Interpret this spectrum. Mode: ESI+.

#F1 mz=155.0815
55.0546:7[C4H7+] 56.0498:6[C3H6N+ (C4H5NO2 lost)] 67.0543:30[C5H7+ (C2H4N2O2 lost)] 70.0652:32[C4H8N+ (C3H3NO2 lost)] 81.0699:13[C6H9+ (CH2N2O2 lost)] 82.0651:16[C5H8N+ (C2H3NO2 lost)] 84.0444:14[C4H6NO+ (C3H5NO lost)] 84.0808:17[C5H10N+ (C2HNO2 lost)] 85.0396:10[C3H5N2O+ (C4H6O lost)] 86.0964:11 95.0855:11 99.0917:7[C5H11N2+ (C2O2 lost)] 109.1012:14 110.0600:10[C6H8NO+ (CH3NO lost)] 113.0709:6[C5H9N2O+ (C2H2O lost)] 113.9636:7 127.0865:27[C6H11N2O+ (CO lost)] 155.0814:100[C7H11N2O2+ (precursor)]
Ion formula C7H11N2O2+; adduct and structure open. Elutes at 0.2 min.

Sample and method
Species: Mus musculus
Mass spectrometer: Q Exactive
Setting: duodenum
Treatment: Trypanosoma cruzi infection
Health: Chagas disease
Distance from anus: 50 cm
Material: small intestine tissue
Method: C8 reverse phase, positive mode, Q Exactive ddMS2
Time: 12 days post infection
Title: Mice GIMap Small-Intestine Positive
Repository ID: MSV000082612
